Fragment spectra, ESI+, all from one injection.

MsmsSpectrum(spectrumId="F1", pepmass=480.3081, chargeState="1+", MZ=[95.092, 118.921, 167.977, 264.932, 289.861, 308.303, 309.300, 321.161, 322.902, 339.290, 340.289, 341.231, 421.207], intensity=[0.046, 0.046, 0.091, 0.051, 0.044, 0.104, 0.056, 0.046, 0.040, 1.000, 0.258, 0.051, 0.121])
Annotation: Lipid: LPE 18:1 (C23H46NO7P, [M+H]+). The chain is known only by its carbons and double bonds. Eluted at 6.6 min.
Fragment ions: m/z 339.290 C21H39O3+

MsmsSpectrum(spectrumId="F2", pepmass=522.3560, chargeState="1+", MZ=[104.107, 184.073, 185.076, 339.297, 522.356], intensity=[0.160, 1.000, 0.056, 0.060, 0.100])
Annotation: Fragments are those of a lysophosphatidylcholine. Mass fits LPC 18:1, C26H52NO7P, as [M+H]+. Eluted at 6.7 min.
Fragment ions: m/z 104.107 C5H14NO+ | m/z 184.073 C5H15NO4P+ | m/z 522.356 precursor

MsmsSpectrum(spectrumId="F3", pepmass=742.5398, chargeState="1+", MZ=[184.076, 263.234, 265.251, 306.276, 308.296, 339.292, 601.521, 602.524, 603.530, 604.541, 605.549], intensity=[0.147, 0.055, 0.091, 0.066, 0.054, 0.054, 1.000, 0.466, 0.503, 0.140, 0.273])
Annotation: Composition C41H77NO8P+; not identified further. Estimated probability 0.99. Eluted at 9.2 min.
Fragment ions: m/z 184.076 C12H10NO+ | m/z 308.296 C20H38NO+ | m/z 601.521 C39H69O4+ | m/z 605.549 C39H73O4+

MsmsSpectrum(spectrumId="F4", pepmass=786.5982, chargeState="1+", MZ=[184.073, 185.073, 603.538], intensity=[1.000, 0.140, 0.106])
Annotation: Lipid: PC 36:2 (C44H84NO8P, [M+H]+). Sum composition; the individual chains are not resolved. Eluted at 9.8 min.
Fragment ions: m/z 184.073 C5H15NO4P+

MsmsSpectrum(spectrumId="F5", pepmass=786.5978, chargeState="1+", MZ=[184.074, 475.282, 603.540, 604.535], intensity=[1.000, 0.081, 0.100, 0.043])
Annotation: Fragments are those of a phosphatidylcholine. Mass fits PC 36:2, C44H84NO8P, as [M+H]+. Eluted at 9.9 min.
Fragment ions: m/z 184.074 C5H15NO4P+ | m/z 475.282 C24H44O7P+ | m/z 603.540 C42H69NO+•

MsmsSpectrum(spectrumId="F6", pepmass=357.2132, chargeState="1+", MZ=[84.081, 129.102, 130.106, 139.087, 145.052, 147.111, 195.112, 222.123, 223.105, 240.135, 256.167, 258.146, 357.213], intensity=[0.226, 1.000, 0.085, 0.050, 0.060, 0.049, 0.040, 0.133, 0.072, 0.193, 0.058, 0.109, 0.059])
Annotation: Composition C16H29N4O5+; not identified further. Estimated probability 0.97. Eluted at 0.6 min.
Fragment ions: m/z 84.081 C5H10N+ | m/z 129.102 C6H13N2O+ | m/z 139.087 C7H11N2O+ | m/z 195.112 C10H15N2O2+ | m/z 222.123 C11H16N3O2+ | m/z 240.135 C11H18N3O3+ | m/z 258.146 C11H20N3O4+ | m/z 357.213 precursor

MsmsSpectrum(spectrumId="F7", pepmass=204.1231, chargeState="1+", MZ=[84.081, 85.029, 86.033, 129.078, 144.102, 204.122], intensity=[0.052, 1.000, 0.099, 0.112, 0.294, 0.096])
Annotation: Composition C9H18NO4+; not identified further. Estimated probability 1.00. Eluted at 0.3 min.
Fragment ions: m/z 84.081 C5H10N+ | m/z 85.029 C4H5O2+ | m/z 144.102 C7H14NO2+ | m/z 204.122 precursor

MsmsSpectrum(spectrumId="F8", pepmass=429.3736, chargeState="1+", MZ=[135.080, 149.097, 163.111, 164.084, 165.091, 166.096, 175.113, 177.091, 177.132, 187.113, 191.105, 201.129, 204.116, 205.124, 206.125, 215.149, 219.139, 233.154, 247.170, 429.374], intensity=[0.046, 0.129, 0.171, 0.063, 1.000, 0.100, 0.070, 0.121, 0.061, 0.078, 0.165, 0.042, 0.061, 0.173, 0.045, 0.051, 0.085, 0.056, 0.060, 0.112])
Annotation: Composition C29H49O2+; not identified further. Estimated probability 0.98. Eluted at 10.5 min.
Candidates for C29H48O2 [M+H]+, with the chance of each: Cc1c(C)c2c(c(C)c1O)CCC(C)(C=CCC(C)CCCC(C)CCCC(C)C)O2, p=0.26 | other, p=0.74
Fragment ions: m/z 135.080 C9H11O+ | m/z 149.097 C10H13O+ | m/z 163.111 C11H15O+ | m/z 165.091 C10H13O2+ | m/z 175.113 C12H15O+ | m/z 177.091 C11H13O2+ | m/z 219.139 C14H19O2+ | m/z 233.154 C15H21O2+ | m/z 247.170 C16H23O2+ | m/z 429.374 precursor

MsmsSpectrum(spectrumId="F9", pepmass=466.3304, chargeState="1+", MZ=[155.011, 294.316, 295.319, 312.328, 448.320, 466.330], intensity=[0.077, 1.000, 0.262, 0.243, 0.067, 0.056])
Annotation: Ion C23H49NO6P+, likely [M+H]+ of C23H48NO6P; structure open. Estimated probability 0.98. Eluted at 7.3 min.
Candidates for C23H48NO6P [M+H]+, with the chance of each: CCCCCCCCC=CCCCCCCCCNCCOP(=O)(O)OCC(O)CO (in silico), p=0.09 | other, p=0.91
Fragment ions: m/z 155.011 C3H8O5P+ | m/z 294.316 C20H40N+ | m/z 312.328 C20H42NO+ | m/z 448.320 C23H47NO5P+ | m/z 466.330 precursor

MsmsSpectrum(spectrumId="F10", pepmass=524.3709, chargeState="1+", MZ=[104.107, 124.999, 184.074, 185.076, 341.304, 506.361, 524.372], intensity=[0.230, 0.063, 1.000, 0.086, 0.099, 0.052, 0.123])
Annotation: lysophosphatidylcholine; LPC 18:0; C26H54NO7P; [M+H]+. Eluted at 7.2 min.
Fragment ions: m/z 104.107 C5H14NO+ | m/z 124.999 C2H6O4P+ | m/z 184.074 C5H15NO4P+ | m/z 341.304 C21H41O3+ | m/z 506.361 C26H53NO6P+ | m/z 524.372 precursor

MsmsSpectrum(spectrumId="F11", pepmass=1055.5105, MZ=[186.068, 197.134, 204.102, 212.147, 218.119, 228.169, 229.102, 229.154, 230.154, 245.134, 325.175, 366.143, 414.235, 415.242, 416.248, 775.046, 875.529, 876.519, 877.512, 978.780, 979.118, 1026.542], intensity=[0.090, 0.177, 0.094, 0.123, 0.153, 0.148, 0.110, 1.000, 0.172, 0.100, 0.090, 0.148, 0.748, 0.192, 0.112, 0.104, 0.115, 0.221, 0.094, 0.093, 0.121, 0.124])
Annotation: Unknown. Eluted at 3.8 min.

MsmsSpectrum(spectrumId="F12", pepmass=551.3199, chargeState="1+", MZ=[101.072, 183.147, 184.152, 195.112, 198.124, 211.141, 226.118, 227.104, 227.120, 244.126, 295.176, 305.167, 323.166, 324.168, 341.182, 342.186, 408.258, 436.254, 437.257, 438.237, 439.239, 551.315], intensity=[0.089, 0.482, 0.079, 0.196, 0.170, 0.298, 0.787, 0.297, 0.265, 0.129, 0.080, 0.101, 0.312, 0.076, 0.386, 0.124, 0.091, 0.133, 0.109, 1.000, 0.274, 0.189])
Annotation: Ion C26H43N6O7+, likely [M+H]+ of C26H42N6O7; structure open. Estimated probability 0.97. Eluted at 2.5 min.
Candidates for C26H42N6O7 [M+H]+, with the chance of each: CCC(C)C(N)C(=O)N1CCCC1C(=O)N1CCCC1C(=O)NC(CCC(N)=O)C(=O)N1CCCC1C(=O)O (in silico), p=0.08 | CC(C)CC(N)C(=O)N1CCCC1C(=O)N1CCCC1C(=O)NC(CCC(N)=O)C(=O)N1CCCC1C(=O)O (in silico), p=0.04 | other, p=0.88
Fragment ions: m/z 101.072 C4H9N2O+ | m/z 195.112 C10H15N2O2+ | m/z 198.124 C9H16N3O2+ | m/z 211.141 C6H19N4O4+ | m/z 226.118 C10H16N3O3+ | m/z 227.104 C11H11N6+ | m/z 244.126 C5H18N5O6+ | m/z 323.166 C10H23N6O6+ | m/z 341.182 C15H25N4O5+ | m/z 436.254 C21H34N5O5+ | m/z 437.257 C25H33N4O3+ | m/z 551.315 precursor

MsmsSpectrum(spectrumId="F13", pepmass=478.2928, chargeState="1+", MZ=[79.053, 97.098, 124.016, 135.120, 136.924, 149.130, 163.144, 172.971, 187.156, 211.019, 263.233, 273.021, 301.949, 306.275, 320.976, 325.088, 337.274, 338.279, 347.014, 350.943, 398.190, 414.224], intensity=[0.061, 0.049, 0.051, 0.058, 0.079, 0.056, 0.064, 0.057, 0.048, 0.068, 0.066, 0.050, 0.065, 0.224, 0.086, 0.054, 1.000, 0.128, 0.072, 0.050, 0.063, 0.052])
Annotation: lysophosphatidylethanolamine; LPE 18:2; C23H44NO7P; [M+H]+. The chain is known only by its carbons and double bonds. Eluted at 6.3 min.
Fragment ions: m/z 124.016 C2H7NO3P+ | m/z 337.274 C21H37O3+

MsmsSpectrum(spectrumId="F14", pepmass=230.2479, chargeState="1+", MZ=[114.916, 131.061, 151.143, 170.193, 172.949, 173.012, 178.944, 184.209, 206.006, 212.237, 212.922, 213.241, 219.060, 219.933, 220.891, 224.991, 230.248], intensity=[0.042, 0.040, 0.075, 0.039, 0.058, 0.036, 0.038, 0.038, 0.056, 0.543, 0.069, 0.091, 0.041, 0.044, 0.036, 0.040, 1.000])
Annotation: Composition C14H32NO+; not identified further. Estimated probability 0.95. Eluted at 5.7 min.
Fragment ions: m/z 212.237 C14H30N+ | m/z 230.248 precursor

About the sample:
Organism or sample type: Homo sapiens
MS platform: maXis
Material: breast milk
Method: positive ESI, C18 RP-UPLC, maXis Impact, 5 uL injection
Clinical group: healthy
Extract: methanol-water (4:1)
Keywords: breast milk, GNPS, SEED CMI
